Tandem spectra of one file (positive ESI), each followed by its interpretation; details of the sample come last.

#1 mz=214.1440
58.0653/160 = C3H8N+ | 69.0699/192 = C5H9+ | 86.0965/68 = C5H12N+ | 90.9035/50 | 96.0810/90 = C6H10N+ | 100.0758/282 = C5H10NO+ | 109.1012/52 = C8H13+ | 110.0962/136 = C7H12N+ | 126.1278/380 = C8H16N+ (C3H4O3 lost) | 149.9401/111 | 150.1276/151 = C10H16N+ (CH2O2 + H2O lost) | 168.1384/935 = C10H18NO+ (CH2O2 lost) | 172.1331/247 = C9H18NO2+ (C2H2O lost) | 214.1436/999 = C11H20NO3+ (precursor)
Result: Likely formula C11H19NO3 ([M+H]+, ion C11H20NO3+). Class: Carboxylic acids and derivatives. Confidence 0.94. Retention 316 s.
Possible structures for C11H19NO3 [M+H]+ (probability): 4-methyl-2-[[(Z)-4-oxopent-2-en-2-yl]amino]pentanoic acid, CC(=O)C=C(C)NC(CC(C)C)C(=O)O, p=0.30 | CCC(C)C(NC(C)=CC(C)=O)C(=O)O (in silico), p=0.03 | none of these, p=0.67

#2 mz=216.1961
55.0545/529 = C4H7+ | 57.0701/238 = C4H9+ | 69.0700/415 = C5H9+ | 81.0699/420 = C6H9+ | 83.0855/808 = C6H11+ | 95.0854/260 = C7H11+ | 97.1011/495 = C7H13+ | 107.0854/243 = C8H11+ | 121.1011/259 = C9H13+ (C3H13NO2 lost) | 133.9302/329 | 151.9409/598 | 163.1481/999 = C12H19+ (2 H2O + NH3 lost) | 181.1583/550 = C12H21O+ (H2O + NH3 lost) | 198.1850/304 = C12H24NO+ (H2O lost)
Result: The ion is C12H26NO2+. Confidence 1.00. Retention 317 s.

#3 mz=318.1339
115.0540/243 = C9H7+ | 143.0494/186 = C10H7O+ | 159.0438/47 = C10H7O2+ | 171.0437/135 = C11H7O2+ | 173.0600/76 = C11H9O2+ | 201.0546/999 = C12H9O3+ | 318.1339/76 = C17H20NO5+ (precursor)
Result: The ion is C17H20NO5+. Confidence 1.00. Retention 320 s.

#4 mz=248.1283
79.0541/89 = C6H7+ | 100.0758/61 = C5H10NO+ | 103.0541/162 = C8H7+ | 107.0491/80 = C7H7O+ | 110.0601/174 = C6H8NO+ | 120.0808/116 = C8H10N+ | 128.0624/64 = C10H8+• | 131.0493/81 = C9H7O+ | 144.0808/139 = C10H10N+ | 160.1121/599 = C11H14N+ (C3H4O3 lost) | 184.1122/140 = C13H14N+ (CH2O2 + H2O lost) | 202.1225/429 = C13H16NO+ (CH2O2 lost) | 206.1176/226 = C12H16NO2+ (C2H2O lost) | 248.1279/999 = C14H18NO3+ (precursor)
Result: Likely formula C14H17NO3 ([M+H]+, ion C14H18NO3+). Class: Carboxylic acids and derivatives. Confidence 0.98. Retention 321 s.
Possible structures for C14H17NO3 [M+H]+ (probability): 2-(4-oxopent-2-en-2-ylamino)-3-phenylpropanoic acid, CC(=O)C=C(C)NC(Cc1ccccc1)C(=O)O, p=0.44 | none of these, p=0.56

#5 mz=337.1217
86.0600/74 = C4H8NO+ | 95.0728/107 | 98.0601/999 = C5H8NO+ | 120.0809/829 = C8H10N+ | 126.0374/460 = C6H8NS+ | 128.0529/518 = C6H10NS+ | 144.0479/221 = C6H10NOS+ | 154.0320/91 = C7H8NOS+ | 166.0865/314 = C9H12NO2+ | 206.0639/73 = C11H12NOS+ | 273.1028/163 = C12H19NO4S+• | 291.1152/97 = C15H19N2O2S+ (CH2O2 lost) | 319.1109/967 = C16H19N2O3S+ (H2O lost) | 337.1215/368 = C16H21N2O4S+ (precursor)
Result: Likely formula C16H20N2O4S ([M+H]+, ion C16H21N2O4S+). Class: Carboxylic acids and derivatives. Confidence 0.71. Retention 321 s.

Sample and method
Species: Homo sapiens
MS platform: Q Exactive
Sample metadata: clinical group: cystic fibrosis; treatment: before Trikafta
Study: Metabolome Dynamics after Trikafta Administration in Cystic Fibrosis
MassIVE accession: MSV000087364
